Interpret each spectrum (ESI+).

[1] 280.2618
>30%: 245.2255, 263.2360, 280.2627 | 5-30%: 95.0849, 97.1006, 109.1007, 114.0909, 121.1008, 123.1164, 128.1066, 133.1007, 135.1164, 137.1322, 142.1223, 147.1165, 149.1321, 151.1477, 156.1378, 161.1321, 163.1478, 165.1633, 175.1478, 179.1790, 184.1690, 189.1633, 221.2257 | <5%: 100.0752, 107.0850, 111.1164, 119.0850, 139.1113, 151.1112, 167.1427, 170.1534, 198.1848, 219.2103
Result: Composition C18H34NO+; not identified further. Eluted at 1007 s.
Peak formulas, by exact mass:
- 280.2627: C18H34NO+ precursor
- 263.2360: C18H31O+ (NH3 lost)
- 245.2255: C18H29+ (H2O + NH3 lost)
- 221.2257: C16H29+ (C2H5NO lost)
- 219.2103: C16H27+ (C2H7NO lost)
- 198.1848: C12H24NO+ (C6H10 lost)
- 184.1690: C11H22NO+ (C7H12 lost)
- 179.1790: C13H23+ (C5H11NO lost)
- 170.1534: C10H20NO+ (C8H14 lost)
- 165.1633: C12H21+ (C6H13NO lost)
- 163.1478: C12H19+ (C6H15NO lost)
- 156.1378: C9H18NO+ (C9H16 lost)
- 151.1477: C11H19+ (C7H15NO lost)
- 151.1112: C10H15O+ (C8H19N lost)
- 149.1321: C11H17+ (C7H17NO lost)
- 147.1165: C11H15+ (C7H19NO lost)
- 142.1223: C8H16NO+ (C10H18 lost)
- 137.1322: C10H17+ (C8H17NO lost)
- 135.1164: C10H15+ (C8H19NO lost)
- 133.1007: C10H13+ (C8H21NO lost)
- 128.1066: C7H14NO+ (C11H20 lost)
- 123.1164: C9H15+ (C9H19NO lost)
- 121.1008: C9H13+ (C9H21NO lost)
- 119.0850: C9H11+ (C9H23NO lost)
- 114.0909: C6H12NO+ (C12H22 lost)
- 111.1164: C8H15+ (C10H19NO lost)
- 109.1007: C8H13+ (C10H21NO lost)
- 100.0752: C5H10NO+ (C13H24 lost)
- 97.1006: C7H13+ (C11H21NO lost)
- 95.0849: C7H11+ (C11H23NO lost)

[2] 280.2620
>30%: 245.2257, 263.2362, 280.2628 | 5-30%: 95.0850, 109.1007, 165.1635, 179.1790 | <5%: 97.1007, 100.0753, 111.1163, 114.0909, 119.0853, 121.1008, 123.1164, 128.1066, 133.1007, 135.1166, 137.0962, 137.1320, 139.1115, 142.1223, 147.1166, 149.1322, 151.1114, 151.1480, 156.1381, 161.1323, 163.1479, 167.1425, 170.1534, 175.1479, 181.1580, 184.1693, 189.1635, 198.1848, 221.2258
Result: Composition C18H34NO+; not identified further. Class: Fatty Acyls. Eluted at 941 s.
Peak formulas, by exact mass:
- 280.2628: C18H34NO+ precursor
- 263.2362: C18H31O+ (NH3 lost)
- 245.2257: C18H29+ (H2O + NH3 lost)
- 221.2258: C16H29+ (C2H5NO lost)
- 198.1848: C12H24NO+ (C6H10 lost)
- 184.1693: C11H22NO+ (C7H12 lost)
- 179.1790: C13H23+ (C5H11NO lost)
- 170.1534: C10H20NO+ (C8H14 lost)
- 165.1635: C12H21+ (C6H13NO lost)
- 163.1479: C12H19+ (C6H15NO lost)
- 156.1381: C9H18NO+ (C9H16 lost)
- 151.1480: C11H19+ (C7H15NO lost)
- 149.1322: C11H17+ (C7H17NO lost)
- 147.1166: C11H15+ (C7H19NO lost)
- 142.1223: C8H16NO+ (C10H18 lost)
- 137.1320: C10H17+ (C8H17NO lost)
- 135.1166: C10H15+ (C8H19NO lost)
- 133.1007: C10H13+ (C8H21NO lost)
- 128.1066: C7H14NO+ (C11H20 lost)
- 123.1164: C9H15+ (C9H19NO lost)
- 121.1008: C9H13+ (C9H21NO lost)
- 114.0909: C6H12NO+ (C12H22 lost)
- 109.1007: C8H13+ (C10H21NO lost)
- 97.1007: C7H13+ (C11H21NO lost)
- 95.0850: C7H11+ (C11H23NO lost)

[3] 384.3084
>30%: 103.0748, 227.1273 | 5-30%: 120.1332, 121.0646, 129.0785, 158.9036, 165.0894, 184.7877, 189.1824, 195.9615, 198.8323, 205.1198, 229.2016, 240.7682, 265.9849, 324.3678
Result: Composition C22H42NO4+; not identified further. Eluted at 895 s.
Peak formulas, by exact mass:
- 227.1273: C12H19O4+ (C10H23N lost)
- 121.0646: C8H9O+
- 103.0748: C5H11O2+

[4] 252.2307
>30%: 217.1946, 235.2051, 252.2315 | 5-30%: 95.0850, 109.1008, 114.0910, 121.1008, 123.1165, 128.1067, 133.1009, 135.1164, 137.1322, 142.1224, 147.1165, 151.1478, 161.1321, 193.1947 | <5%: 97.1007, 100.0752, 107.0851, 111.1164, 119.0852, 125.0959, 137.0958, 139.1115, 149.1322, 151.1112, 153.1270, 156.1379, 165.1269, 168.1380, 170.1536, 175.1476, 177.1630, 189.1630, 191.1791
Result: Composition C16H30NO+; not identified further. Class: Fatty Acyls. Eluted at 1013 s.
Peak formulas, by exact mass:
- 252.2315: C16H30NO+ precursor
- 235.2051: C16H27O+ (NH3 lost)
- 217.1946: C16H25+ (H2O + NH3 lost)
- 193.1947: C14H25+ (C2H5NO lost)
- 175.1476: C13H19+ (C3H11NO lost)
- 170.1536: C10H20NO+ (C6H10 lost)
- 156.1379: C9H18NO+ (C7H12 lost)
- 151.1478: C11H19+ (C5H11NO lost)
- 149.1322: C11H17+ (C5H13NO lost)
- 142.1224: C8H16NO+ (C8H14 lost)
- 137.1322: C10H17+ (C6H13NO lost)
- 135.1164: C10H15+ (C6H15NO lost)
- 133.1009: C10H13+ (C6H17NO lost)
- 128.1067: C7H14NO+ (C9H16 lost)
- 123.1165: C9H15+ (C7H15NO lost)
- 121.1008: C9H13+ (C7H17NO lost)
- 119.0852: C9H11+ (C7H19NO lost)
- 114.0910: C6H12NO+ (C10H18 lost)
- 109.1008: C8H13+ (C8H17NO lost)
- 100.0752: C5H10NO+ (C11H20 lost)
- 97.1007: C7H13+ (C9H17NO lost)
- 95.0850: C7H11+ (C9H19NO lost)

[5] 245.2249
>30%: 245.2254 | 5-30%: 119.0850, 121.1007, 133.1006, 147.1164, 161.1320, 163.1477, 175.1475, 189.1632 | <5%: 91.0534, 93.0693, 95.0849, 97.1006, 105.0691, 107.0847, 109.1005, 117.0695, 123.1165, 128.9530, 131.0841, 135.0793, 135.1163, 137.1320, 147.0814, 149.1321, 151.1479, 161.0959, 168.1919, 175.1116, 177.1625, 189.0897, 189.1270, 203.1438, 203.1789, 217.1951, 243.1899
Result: Composition C18H29+; not identified further. Eluted at 1021 s.
Peak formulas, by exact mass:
- 245.2254: C18H29+ precursor
- 217.1951: C16H25+ (C2H4 lost)
- 203.1789: C15H23+ (C3H6 lost)
- 189.1632: C14H21+ (C4H8 lost)
- 177.1625: C13H21+ (C5H8 lost)
- 175.1475: C13H19+ (C5H10 lost)
- 163.1477: C12H19+ (C6H10 lost)
- 161.1320: C12H17+ (C6H12 lost)
- 151.1479: C11H19+ (C7H10 lost)
- 149.1321: C11H17+ (C7H12 lost)
- 147.1164: C11H15+ (C7H14 lost)
- 137.1320: C10H17+ (C8H12 lost)
- 135.1163: C10H15+ (C8H14 lost)
- 133.1006: C10H13+ (C8H16 lost)
- 123.1165: C9H15+ (C9H14 lost)
- 121.1007: C9H13+ (C9H16 lost)
- 119.0850: C9H11+ (C9H18 lost)
- 117.0695: C9H9+ (C9H20 lost)
- 109.1005: C8H13+ (C10H16 lost)
- 107.0847: C8H11+ (C10H18 lost)
- 105.0691: C8H9+ (C10H20 lost)
- 97.1006: C7H13+ (C11H16 lost)
- 95.0849: C7H11+ (C11H18 lost)
- 93.0693: C7H9+ (C11H20 lost)
- 91.0534: C7H7+ (C11H22 lost)

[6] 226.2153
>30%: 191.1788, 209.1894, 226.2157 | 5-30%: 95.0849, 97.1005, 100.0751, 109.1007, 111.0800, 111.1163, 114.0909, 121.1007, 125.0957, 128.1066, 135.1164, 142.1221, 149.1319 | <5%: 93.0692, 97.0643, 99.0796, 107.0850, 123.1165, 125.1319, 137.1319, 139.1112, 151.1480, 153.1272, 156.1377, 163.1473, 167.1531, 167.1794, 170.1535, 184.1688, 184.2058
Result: Composition C14H28NO+; not identified further. Eluted at 1080 s.
Peak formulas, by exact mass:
- 226.2157: C14H28NO+ precursor
- 209.1894: C14H25O+ (NH3 lost)
- 191.1788: C14H23+ (H2O + NH3 lost)
- 170.1535: C10H20NO+ (C4H8 lost)
- 167.1794: C12H23+ (C2H5NO lost)
- 156.1377: C9H18NO+ (C5H10 lost)
- 153.1272: C10H17O+ (C4H11N lost)
- 149.1319: C11H17+ (C3H11NO lost)
- 142.1221: C8H16NO+ (C6H12 lost)
- 139.1112: C9H15O+ (C5H13N lost)
- 137.1319: C10H17+ (C4H11NO lost)
- 128.1066: C7H14NO+ (C7H14 lost)
- 125.1319: C9H17+ (C5H11NO lost)
- 125.0957: C8H13O+ (C6H15N lost)
- 123.1165: C9H15+ (C5H13NO lost)
- 121.1007: C9H13+ (C5H15NO lost)
- 114.0909: C6H12NO+ (C8H16 lost)
- 111.1163: C8H15+ (C6H13NO lost)
- 111.0800: C7H11O+ (C7H17N lost)
- 109.1007: C8H13+ (C6H15NO lost)
- 107.0850: C8H11+ (C6H17NO lost)
- 100.0751: C5H10NO+ (C9H18 lost)
- 97.1005: C7H13+ (C7H15NO lost)
- 97.0643: C6H9O+ (C8H19N lost)
- 95.0849: C7H11+ (C7H17NO lost)

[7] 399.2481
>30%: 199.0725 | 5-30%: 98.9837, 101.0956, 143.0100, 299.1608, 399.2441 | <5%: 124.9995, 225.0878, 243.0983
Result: [M+H]+, C18H39O7P, O(CCCC)CCOP(=O)(OCCOCCCC)OCCOCCCC, Tri(butoxyethyl)phosphate [level 2]. Compound class: Organic acids and derivatives / Organic phosphoric acids and derivatives. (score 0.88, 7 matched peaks). Eluted at 841 s.
Peak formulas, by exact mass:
- 299.1608: C12H28O6P+ from *OP(=O)(OCCOCCCC)OCCOCCCC
- 243.0983: C8H20O6P+ (C10H20O lost)
- 225.0878: C8H18O5P+ (C10H22O2 lost)
- 199.0725: C6H16O5P+
- 143.0100: C2H8O5P+
- 124.9995: C2H6O4P+
- 101.0956: C6H13O+ from *CCOCCCC
- 98.9837: H4O4P+

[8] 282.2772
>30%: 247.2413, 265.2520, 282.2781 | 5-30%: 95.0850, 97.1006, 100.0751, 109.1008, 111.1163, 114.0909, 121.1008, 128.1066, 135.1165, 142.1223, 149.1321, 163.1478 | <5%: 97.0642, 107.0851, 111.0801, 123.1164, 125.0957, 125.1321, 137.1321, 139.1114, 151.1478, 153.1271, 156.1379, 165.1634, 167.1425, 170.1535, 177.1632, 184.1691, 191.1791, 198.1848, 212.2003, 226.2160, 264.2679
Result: FA 18:1 amide, C18H35NO, [M+H]+ (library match). (fatty acid amide). Eluted at 915 s.
Peak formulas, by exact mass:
- 282.2781: C18H36NO+ precursor
- 265.2520: C18H33O+ (NH3 lost)
- 247.2413: C18H31+ (H2O + NH3 lost)
- 226.2160: C14H28NO+ (C4H8 lost)
- 212.2003: C13H26NO+ (C5H10 lost)
- 198.1848: C12H24NO+ (C6H12 lost)
- 184.1691: C11H22NO+ (C7H14 lost)
- 170.1535: C10H20NO+ (C8H16 lost)
- 167.1425: C11H19O+ (C7H17N lost)
- 165.1634: C12H21+ (C6H15NO lost)
- 156.1379: C9H18NO+ (C9H18 lost)
- 153.1271: C10H17O+ (C8H19N lost)
- 151.1478: C11H19+ (C7H17NO lost)
- 149.1321: C11H17+ (C7H19NO lost)
- 142.1223: C8H16NO+ (C10H20 lost)
- 139.1114: C9H15O+ (C9H21N lost)
- 137.1321: C10H17+ (C8H19NO lost)
- 135.1165: C10H15+ (C8H21NO lost)
- 128.1066: C7H14NO+ (C11H22 lost)
- 125.1321: C9H17+ (C9H19NO lost)
- 125.0957: C8H13O+ (C10H23N lost)
- 123.1164: C9H15+ (C9H21NO lost)
- 121.1008: C9H13+ (C9H23NO lost)
- 114.0909: C6H12NO+ (C12H24 lost)
- 111.1163: C8H15+ (C10H21NO lost)
- 111.0801: C7H11O+ (C11H25N lost)
- 109.1008: C8H13+ (C10H23NO lost)
- 107.0851: C8H11+ (C10H25NO lost)
- 100.0751: C5H10NO+ (C13H26 lost)
- 97.1006: C7H13+ (C11H23NO lost)
- 97.0642: C6H9O+ (C12H27N lost)
- 95.0850: C7H11+ (C11H25NO lost)

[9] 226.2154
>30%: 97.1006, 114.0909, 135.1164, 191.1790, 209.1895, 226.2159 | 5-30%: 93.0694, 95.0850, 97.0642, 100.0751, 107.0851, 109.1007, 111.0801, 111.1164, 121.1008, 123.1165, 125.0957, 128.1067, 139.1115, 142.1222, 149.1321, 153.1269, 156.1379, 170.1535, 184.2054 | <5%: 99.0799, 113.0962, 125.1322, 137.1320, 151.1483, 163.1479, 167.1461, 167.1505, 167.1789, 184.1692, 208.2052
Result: Composition C14H28NO+; not identified further. Class: Fatty Acyls. Eluted at 1012 s.
Peak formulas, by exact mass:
- 226.2159: C14H28NO+ precursor
- 209.1895: C14H25O+ (NH3 lost)
- 191.1790: C14H23+ (H2O + NH3 lost)
- 184.2054: C12H26N+ (C2H2O lost)
- 170.1535: C10H20NO+ (C4H8 lost)
- 167.1789: C12H23+ (C2H5NO lost)
- 163.1479: C12H19+ (C2H9NO lost)
- 156.1379: C9H18NO+ (C5H10 lost)
- 153.1269: C10H17O+ (C4H11N lost)
- 149.1321: C11H17+ (C3H11NO lost)
- 142.1222: C8H16NO+ (C6H12 lost)
- 139.1115: C9H15O+ (C5H13N lost)
- 137.1320: C10H17+ (C4H11NO lost)
- 128.1067: C7H14NO+ (C7H14 lost)
- 125.1322: C9H17+ (C5H11NO lost)
- 125.0957: C8H13O+ (C6H15N lost)
- 123.1165: C9H15+ (C5H13NO lost)
- 121.1008: C9H13+ (C5H15NO lost)
- 114.0909: C6H12NO+ (C8H16 lost)
- 113.0962: C7H13O+ (C7H15N lost)
- 111.1164: C8H15+ (C6H13NO lost)
- 111.0801: C7H11O+ (C7H17N lost)
- 109.1007: C8H13+ (C6H15NO lost)
- 107.0851: C8H11+ (C6H17NO lost)
- 100.0751: C5H10NO+ (C9H18 lost)
- 97.1006: C7H13+ (C7H15NO lost)
- 97.0642: C6H9O+ (C8H19N lost)
- 95.0850: C7H11+ (C7H17NO lost)
- 93.0694: C7H9+ (C7H19NO lost)

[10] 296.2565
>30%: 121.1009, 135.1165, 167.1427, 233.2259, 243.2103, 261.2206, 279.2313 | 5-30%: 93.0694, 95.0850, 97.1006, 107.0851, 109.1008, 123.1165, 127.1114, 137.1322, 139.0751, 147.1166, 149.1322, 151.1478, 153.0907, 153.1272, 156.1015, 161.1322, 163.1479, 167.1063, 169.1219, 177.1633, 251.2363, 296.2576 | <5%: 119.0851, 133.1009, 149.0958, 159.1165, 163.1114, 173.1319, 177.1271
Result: Composition C18H34NO2+; not identified further. Eluted at 889 s.
Peak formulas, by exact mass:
- 296.2576: C18H34NO2+ precursor
- 279.2313: C18H31O2+ (NH3 lost)
- 261.2206: C18H29O+ (H2O + NH3 lost)
- 251.2363: C17H31O+ (CH3NO lost)
- 243.2103: C18H27+ (2 H2O + NH3 lost)
- 233.2259: C17H29+ (CH5NO2 lost)
- 177.1633: C13H21+ (C5H13NO2 lost)
- 169.1219: C10H17O2+ (C8H17N lost)
- 167.1427: C11H19O+ (C7H15NO lost)
- 167.1063: C10H15O2+ (C8H19N lost)
- 163.1479: C12H19+ (C6H15NO2 lost)
- 161.1322: C12H17+ (C6H17NO2 lost)
- 156.1015: C8H14NO2+ (C10H20 lost)
- 153.1272: C10H17O+ (C8H17NO lost)
- 153.0907: C9H13O2+ (C9H21N lost)
- 151.1478: C11H19+ (C7H15NO2 lost)
- 149.1322: C11H17+ (C7H17NO2 lost)
- 149.0958: C10H13O+ (C8H21NO lost)
- 147.1166: C11H15+ (C7H19NO2 lost)
- 139.0751: C8H11O2+ (C10H23N lost)
- 137.1322: C10H17+ (C8H17NO2 lost)
- 135.1165: C10H15+ (C8H19NO2 lost)
- 127.1114: C8H15O+ (C10H19NO lost)
- 123.1165: C9H15+ (C9H19NO2 lost)
- 121.1009: C9H13+ (C9H21NO2 lost)
- 119.0851: C9H11+ (C9H23NO2 lost)
- 109.1008: C8H13+ (C10H21NO2 lost)
- 107.0851: C8H11+ (C10H23NO2 lost)
- 97.1006: C7H13+ (C11H21NO2 lost)
- 95.0850: C7H11+
- 93.0694: C7H9+

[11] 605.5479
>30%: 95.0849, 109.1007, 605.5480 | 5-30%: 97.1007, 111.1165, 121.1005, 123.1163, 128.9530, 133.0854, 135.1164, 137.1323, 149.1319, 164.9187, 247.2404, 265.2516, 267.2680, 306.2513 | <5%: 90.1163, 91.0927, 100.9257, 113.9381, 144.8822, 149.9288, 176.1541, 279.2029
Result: Composition C39H73O4+; not identified further. Eluted at 1094 s.
Peak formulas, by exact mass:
- 605.5480: C39H73O4+ precursor
- 267.2680: C18H35O+
- 265.2516: C18H33O+
- 247.2404: C18H31+
- 149.1319: C11H17+
- 137.1323: C10H17+
- 135.1164: C10H15+
- 123.1163: C9H15+
- 121.1005: C9H13+
- 111.1165: C8H15+
- 109.1007: C8H13+
- 97.1007: C7H13+
- 95.0849: C7H11+

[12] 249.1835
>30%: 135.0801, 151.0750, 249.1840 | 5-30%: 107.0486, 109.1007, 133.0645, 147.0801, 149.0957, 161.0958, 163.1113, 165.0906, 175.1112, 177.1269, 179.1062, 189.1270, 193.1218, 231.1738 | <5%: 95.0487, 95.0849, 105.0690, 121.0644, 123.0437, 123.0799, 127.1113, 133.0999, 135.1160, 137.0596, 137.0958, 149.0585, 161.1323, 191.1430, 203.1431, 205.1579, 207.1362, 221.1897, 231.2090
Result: C16H25O2+; most likely C16H24O2 as [M+H]+. No structure assigned. Eluted at 859 s.
Peak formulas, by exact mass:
- 249.1840: C16H25O2+ precursor
- 231.1738: C16H23O+ (H2O lost)
- 203.1431: C14H19O+ (C2H6O lost)
- 193.1218: C12H17O2+ (C4H8 lost)
- 191.1430: C13H19O+ (C3H6O lost)
- 189.1270: C13H17O+ (C3H8O lost)
- 179.1062: C11H15O2+ (C5H10 lost)
- 177.1269: C12H17O+ (C4H8O lost)
- 175.1112: C12H15O+ (C4H10O lost)
- 165.0906: C10H13O2+ (C6H12 lost)
- 163.1113: C11H15O+ (C5H10O lost)
- 161.0958: C11H13O+ (C5H12O lost)
- 151.0750: C9H11O2+ (C7H14 lost)
- 149.0957: C10H13O+ (C6H12O lost)
- 149.0585: C9H9O2+ (C7H16 lost)
- 147.0801: C10H11O+ (C6H14O lost)
- 135.0801: C9H11O+ (C7H14O lost)
- 133.0645: C9H9O+ (C7H16O lost)
- 123.0799: C8H11O+ (C8H14O lost)
- 123.0437: C7H7O2+ (C9H18 lost)
- 121.0644: C8H9O+ (C8H16O lost)
- 109.1007: C8H13+ (C8H12O2 lost)
- 107.0486: C7H7O+ (C9H18O lost)

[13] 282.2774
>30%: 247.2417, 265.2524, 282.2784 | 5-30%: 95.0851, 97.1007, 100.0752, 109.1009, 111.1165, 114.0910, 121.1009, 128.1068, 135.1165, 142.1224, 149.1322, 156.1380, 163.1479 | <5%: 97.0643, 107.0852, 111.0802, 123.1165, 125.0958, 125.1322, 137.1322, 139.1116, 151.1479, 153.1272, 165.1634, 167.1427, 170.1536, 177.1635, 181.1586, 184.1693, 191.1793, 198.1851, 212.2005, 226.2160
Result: [M+H]+ of FA 18:1 amide, C18H35NO; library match, given at the level the spectrum supports. Class: fatty acid amide. Eluted at 982 s.
Peak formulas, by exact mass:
- 282.2784: C18H36NO+ precursor
- 265.2524: C18H33O+ (NH3 lost)
- 247.2417: C18H31+ (H2O + NH3 lost)
- 226.2160: C14H28NO+ (C4H8 lost)
- 212.2005: C13H26NO+ (C5H10 lost)
- 198.1851: C12H24NO+ (C6H12 lost)
- 184.1693: C11H22NO+ (C7H14 lost)
- 181.1586: C12H21O+ (C6H15N lost)
- 170.1536: C10H20NO+ (C8H16 lost)
- 167.1427: C11H19O+ (C7H17N lost)
- 165.1634: C12H21+ (C6H15NO lost)
- 156.1380: C9H18NO+ (C9H18 lost)
- 153.1272: C10H17O+ (C8H19N lost)
- 151.1479: C11H19+ (C7H17NO lost)
- 149.1322: C11H17+ (C7H19NO lost)
- 142.1224: C8H16NO+ (C10H20 lost)
- 139.1116: C9H15O+ (C9H21N lost)
- 137.1322: C10H17+ (C8H19NO lost)
- 135.1165: C10H15+ (C8H21NO lost)
- 128.1068: C7H14NO+ (C11H22 lost)
- 125.1322: C9H17+ (C9H19NO lost)
- 125.0958: C8H13O+ (C10H23N lost)
- 123.1165: C9H15+ (C9H21NO lost)
- 121.1009: C9H13+ (C9H23NO lost)
- 114.0910: C6H12NO+ (C12H24 lost)
- 111.1165: C8H15+ (C10H21NO lost)
- 111.0802: C7H11O+ (C11H25N lost)
- 109.1009: C8H13+ (C10H23NO lost)
- 107.0852: C8H11+ (C10H25NO lost)
- 100.0752: C5H10NO+ (C13H26 lost)
- 97.1007: C7H13+ (C11H23NO lost)
- 97.0643: C6H9O+ (C12H27N lost)
- 95.0851: C7H11+ (C11H25NO lost)

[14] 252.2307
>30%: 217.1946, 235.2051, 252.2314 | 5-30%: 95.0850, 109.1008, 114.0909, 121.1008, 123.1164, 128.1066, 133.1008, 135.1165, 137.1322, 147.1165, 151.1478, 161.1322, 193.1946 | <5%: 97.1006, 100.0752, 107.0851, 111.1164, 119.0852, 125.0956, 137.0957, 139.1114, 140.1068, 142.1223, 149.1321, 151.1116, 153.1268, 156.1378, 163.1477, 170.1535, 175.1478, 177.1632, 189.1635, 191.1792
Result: Composition C16H30NO+; not identified further. Eluted at 1072 s.
Peak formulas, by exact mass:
- 252.2314: C16H30NO+ precursor
- 235.2051: C16H27O+ (NH3 lost)
- 217.1946: C16H25+ (H2O + NH3 lost)
- 193.1946: C14H25+ (C2H5NO lost)
- 191.1792: C14H23+ (C2H7NO lost)
- 175.1478: C13H19+ (C3H11NO lost)
- 170.1535: C10H20NO+ (C6H10 lost)
- 156.1378: C9H18NO+ (C7H12 lost)
- 151.1478: C11H19+ (C5H11NO lost)
- 149.1321: C11H17+ (C5H13NO lost)
- 142.1223: C8H16NO+ (C8H14 lost)
- 137.1322: C10H17+ (C6H13NO lost)
- 135.1165: C10H15+ (C6H15NO lost)
- 133.1008: C10H13+ (C6H17NO lost)
- 128.1066: C7H14NO+ (C9H16 lost)
- 123.1164: C9H15+ (C7H15NO lost)
- 121.1008: C9H13+ (C7H17NO lost)
- 119.0852: C9H11+ (C7H19NO lost)
- 114.0909: C6H12NO+ (C10H18 lost)
- 109.1008: C8H13+ (C8H17NO lost)
- 100.0752: C5H10NO+ (C11H20 lost)
- 97.1006: C7H13+ (C9H17NO lost)
- 95.0850: C7H11+ (C9H19NO lost)

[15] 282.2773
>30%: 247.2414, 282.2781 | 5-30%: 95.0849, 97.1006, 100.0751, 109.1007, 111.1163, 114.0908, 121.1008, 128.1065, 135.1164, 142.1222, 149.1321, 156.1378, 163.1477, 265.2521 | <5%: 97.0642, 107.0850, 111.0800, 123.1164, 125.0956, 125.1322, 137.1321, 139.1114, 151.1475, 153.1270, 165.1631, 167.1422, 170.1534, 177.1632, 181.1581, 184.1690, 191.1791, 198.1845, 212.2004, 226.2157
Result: Lipid FA 18:1 amide (C18H35NO, [M+H]+), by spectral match. Compound class: fatty acid amide. Eluted at 850 s.
Peak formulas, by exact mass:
- 282.2781: C18H36NO+ precursor
- 265.2521: C18H33O+ (NH3 lost)
- 247.2414: C18H31+ (H2O + NH3 lost)
- 226.2157: C14H28NO+ (C4H8 lost)
- 212.2004: C13H26NO+ (C5H10 lost)
- 198.1845: C12H24NO+ (C6H12 lost)
- 184.1690: C11H22NO+ (C7H14 lost)
- 181.1581: C12H21O+ (C6H15N lost)
- 170.1534: C10H20NO+ (C8H16 lost)
- 167.1422: C11H19O+ (C7H17N lost)
- 165.1631: C12H21+ (C6H15NO lost)
- 156.1378: C9H18NO+ (C9H18 lost)
- 153.1270: C10H17O+ (C8H19N lost)
- 151.1475: C11H19+ (C7H17NO lost)
- 149.1321: C11H17+ (C7H19NO lost)
- 142.1222: C8H16NO+ (C10H20 lost)
- 139.1114: C9H15O+ (C9H21N lost)
- 137.1321: C10H17+ (C8H19NO lost)
- 135.1164: C10H15+ (C8H21NO lost)
- 128.1065: C7H14NO+ (C11H22 lost)
- 125.1322: C9H17+ (C9H19NO lost)
- 125.0956: C8H13O+ (C10H23N lost)
- 123.1164: C9H15+ (C9H21NO lost)
- 121.1008: C9H13+ (C9H23NO lost)
- 114.0908: C6H12NO+ (C12H24 lost)
- 111.1163: C8H15+ (C10H21NO lost)
- 111.0800: C7H11O+ (C11H25N lost)
- 109.1007: C8H13+ (C10H23NO lost)
- 107.0850: C8H11+ (C10H25NO lost)
- 100.0751: C5H10NO+ (C13H26 lost)
- 97.1006: C7H13+ (C11H23NO lost)
- 97.0642: C6H9O+ (C12H27N lost)
- 95.0849: C7H11+ (C11H25NO lost)

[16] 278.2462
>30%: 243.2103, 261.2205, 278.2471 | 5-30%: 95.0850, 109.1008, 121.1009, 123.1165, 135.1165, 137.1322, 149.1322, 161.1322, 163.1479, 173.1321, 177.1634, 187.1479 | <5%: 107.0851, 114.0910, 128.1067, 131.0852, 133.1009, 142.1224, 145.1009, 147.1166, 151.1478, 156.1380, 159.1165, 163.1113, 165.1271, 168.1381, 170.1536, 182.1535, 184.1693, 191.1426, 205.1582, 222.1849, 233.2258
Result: Composition C18H32NO+; not identified further. Eluted at 1090 s.
Peak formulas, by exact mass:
- 278.2471: C18H32NO+ precursor
- 261.2205: C18H29O+ (NH3 lost)
- 243.2103: C18H27+ (H2O + NH3 lost)
- 233.2258: C17H29+ (CH3NO lost)
- 177.1634: C13H21+ (C5H11NO lost)
- 163.1479: C12H19+ (C6H13NO lost)
- 161.1322: C12H17+ (C6H15NO lost)
- 151.1478: C11H19+ (C7H13NO lost)
- 149.1322: C11H17+ (C7H15NO lost)
- 147.1166: C11H15+ (C7H17NO lost)
- 137.1322: C10H17+ (C8H15NO lost)
- 135.1165: C10H15+ (C8H17NO lost)
- 128.1067: C7H14NO+ (C11H18 lost)
- 123.1165: C9H15+ (C9H17NO lost)
- 121.1009: C9H13+ (C9H19NO lost)
- 109.1008: C8H13+ (C10H19NO lost)
- 107.0851: C8H11+ (C10H21NO lost)
- 95.0850: C7H11+ (C11H21NO lost)

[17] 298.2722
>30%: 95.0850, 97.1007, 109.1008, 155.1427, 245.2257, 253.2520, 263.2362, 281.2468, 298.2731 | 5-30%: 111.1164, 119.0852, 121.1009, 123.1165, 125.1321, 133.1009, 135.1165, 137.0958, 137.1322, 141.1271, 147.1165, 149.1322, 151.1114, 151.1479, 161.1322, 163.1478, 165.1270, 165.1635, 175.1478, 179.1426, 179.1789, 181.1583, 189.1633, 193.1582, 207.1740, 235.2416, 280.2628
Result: Composition C18H36NO2+; not identified further. Class: Fatty Acyls. Eluted at 981 s.
Candidates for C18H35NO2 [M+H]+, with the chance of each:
- CCCCCCCCCC(=O)CCCCCCCC(N)=O (in silico): 13%
- 10-oxooctadecanamide, CCCCCCCCC(=O)CCCCCCCCC(N)=O: 3%
- none of these: 84%
Peak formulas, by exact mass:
- 298.2731: C18H36NO2+ precursor
- 281.2468: C18H33O2+ (NH3 lost)
- 280.2628: C18H34NO+ (H2O lost)
- 263.2362: C18H31O+ (H2O + NH3 lost)
- 253.2520: C17H33O+ (CH3NO lost)
- 245.2257: C18H29+ (2 H2O + NH3 lost)
- 235.2416: C17H31+ (CH5NO2 lost)
- 181.1583: C12H21O+ (C6H15NO lost)
- 179.1789: C13H23+ (C5H13NO2 lost)
- 165.1635: C12H21+ (C6H15NO2 lost)
- 163.1478: C12H19+ (C6H17NO2 lost)
- 161.1322: C12H17+ (C6H19NO2 lost)
- 155.1427: C10H19O+ (C8H17NO lost)
- 151.1479: C11H19+ (C7H17NO2 lost)
- 151.1114: C10H15O+ (C8H21NO lost)
- 149.1322: C11H17+ (C7H19NO2 lost)
- 147.1165: C11H15+ (C7H21NO2 lost)
- 141.1271: C9H17O+ (C9H19NO lost)
- 137.1322: C10H17+ (C8H19NO2 lost)
- 137.0958: C9H13O+ (C9H23NO lost)
- 135.1165: C10H15+ (C8H21NO2 lost)
- 133.1009: C10H13+ (C8H23NO2 lost)
- 125.1321: C9H17+ (C9H19NO2 lost)
- 123.1165: C9H15+ (C9H21NO2 lost)
- 121.1009: C9H13+ (C9H23NO2 lost)
- 119.0852: C9H11+ (C9H25NO2 lost)
- 111.1164: C8H15+ (C10H21NO2 lost)
- 109.1008: C8H13+ (C10H23NO2 lost)
- 97.1007: C7H13+
- 95.0850: C7H11+

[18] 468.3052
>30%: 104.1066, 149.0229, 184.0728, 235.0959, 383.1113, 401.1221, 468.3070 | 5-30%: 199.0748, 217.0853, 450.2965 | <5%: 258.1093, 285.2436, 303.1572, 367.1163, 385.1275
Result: [M+H]+ of LPC 14:0, C22H46NO7P (rule-based lipid annotation). Eluted at 837 s.
Peak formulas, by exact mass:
- 468.3070: C22H47NO7P+ precursor
- 450.2965: C22H45NO6P+ (H2O lost)
- 303.1572: C11H28O7P+ (C11H19N lost)
- 235.0959: C13H15O4+
- 217.0853: C13H13O3+
- 199.0748: C13H11O2+
- 184.0728: C5H15NO4P+
- 149.0229: C8H5O3+
- 104.1066: C5H14NO+

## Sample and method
Organism or sample type: Homo sapiens
Acquired on: LTQ Orbitrap Velos
Sample: time: 24 hours; material: Calu-3 2B4 cells; treatment: mock infection; method: lipidomics, positive mode
Project: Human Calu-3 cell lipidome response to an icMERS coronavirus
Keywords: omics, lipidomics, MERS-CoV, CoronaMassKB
